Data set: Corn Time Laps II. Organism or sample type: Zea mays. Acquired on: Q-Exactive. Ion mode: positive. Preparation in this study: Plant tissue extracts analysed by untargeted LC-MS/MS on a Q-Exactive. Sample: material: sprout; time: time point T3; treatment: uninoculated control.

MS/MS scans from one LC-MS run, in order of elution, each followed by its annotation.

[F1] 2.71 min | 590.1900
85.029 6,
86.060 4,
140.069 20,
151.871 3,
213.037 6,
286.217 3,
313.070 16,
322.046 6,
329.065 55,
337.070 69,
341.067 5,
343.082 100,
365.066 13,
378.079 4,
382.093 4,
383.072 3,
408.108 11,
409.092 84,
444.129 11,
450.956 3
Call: Unknown.

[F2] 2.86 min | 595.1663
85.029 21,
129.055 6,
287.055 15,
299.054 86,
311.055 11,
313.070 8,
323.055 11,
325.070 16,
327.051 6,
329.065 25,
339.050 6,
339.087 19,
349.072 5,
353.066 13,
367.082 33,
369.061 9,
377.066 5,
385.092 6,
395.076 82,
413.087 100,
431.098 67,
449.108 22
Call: Composition C27H31O15+; not identified further. (p = 1.00).
Peaks: m/z 449.108 C21H21O11+; m/z 431.098 C21H19O10+; m/z 413.087 C21H17O9+; m/z 385.092 C20H17O8+; m/z 369.061 C19H13O8+; m/z 367.082 C20H15O7+; m/z 353.066 C19H13O7+; m/z 339.087 C19H15O6+; m/z 339.050 C18H11O7+; m/z 329.065 C17H13O7+; m/z 327.051 C17H11O7+; m/z 325.070 C18H13O6+; m/z 323.055 C18H11O6+; m/z 313.070 C17H13O6+; m/z 311.055 C17H11O6+; m/z 299.054 C16H11O6+; m/z 287.055 C15H11O6+; m/z 129.055 C6H9O3+; m/z 85.029 C4H5O2+

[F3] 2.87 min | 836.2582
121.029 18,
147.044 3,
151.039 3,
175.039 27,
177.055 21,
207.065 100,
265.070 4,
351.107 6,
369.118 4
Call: Ion C38H46NO20+, likely [M+NH4]+ of C38H42O20; structure open. (p = 0.94).
Peaks: m/z 351.107 C17H19O8+; m/z 265.070 C13H13O6+; m/z 207.065 C11H11O4+; m/z 177.055 C10H9O3+; m/z 175.039 C10H7O3+; m/z 121.029 C7H5O2+
Ranked candidates for C38H42O20 [M+NH4]+: COc1cc(C=CC(=O)OCC2OC(OCC3OC(OC4=Cc5c(O)cc(O)cc5OC4c4ccc(O)c(O)c4)C(O)C(O)C3O)C(O)C(O)C2O)cc(OC)c1O, p=0.07; COc1cc(C=CC(=O)OC2C(COC3OC(CO)C(O)C(O)C3O)OC(OC3=Cc4c(O)cc(O)cc4OC3c3ccc(O)c(O)c3)C(O)C2O)cc(OC)c1O, p=0.05; none of these, p=0.88

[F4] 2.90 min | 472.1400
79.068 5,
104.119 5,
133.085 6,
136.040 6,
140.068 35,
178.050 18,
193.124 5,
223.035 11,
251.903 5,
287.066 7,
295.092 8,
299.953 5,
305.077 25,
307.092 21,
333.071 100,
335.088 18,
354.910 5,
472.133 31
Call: Unknown.

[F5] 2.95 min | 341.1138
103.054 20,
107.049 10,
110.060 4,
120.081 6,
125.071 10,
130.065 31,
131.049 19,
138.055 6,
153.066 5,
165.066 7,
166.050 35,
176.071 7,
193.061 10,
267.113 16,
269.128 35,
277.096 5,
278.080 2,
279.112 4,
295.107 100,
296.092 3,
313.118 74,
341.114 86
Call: Tentative composition C18H17N2O5+. (p = 0.56).
Peaks: m/z 341.114 C18H17N2O5+ (precursor); m/z 313.118 C17H17N2O4+ (loss of CO); m/z 295.107 C17H15N2O3+ (loss of CH2O2); m/z 277.096 C17H13N2O2+ (loss of CH2O2 + H2O); m/z 269.128 C16H17N2O2+ (loss of C2O3); m/z 267.113 C16H15N2O2+ (loss of C2H2O3); m/z 193.061 C9H9N2O3+; m/z 176.071 C10H10NO2+; m/z 166.050 C8H8NO3+; m/z 165.066 C8H9N2O2+; m/z 153.066 C7H9N2O2+; m/z 138.055 C7H8NO2+; m/z 131.049 C9H7O+; m/z 130.065 C9H8N+; m/z 125.071 C6H9N2O+; m/z 120.081 C8H10N+; m/z 107.049 C7H7O+; m/z 103.054 C8H7+
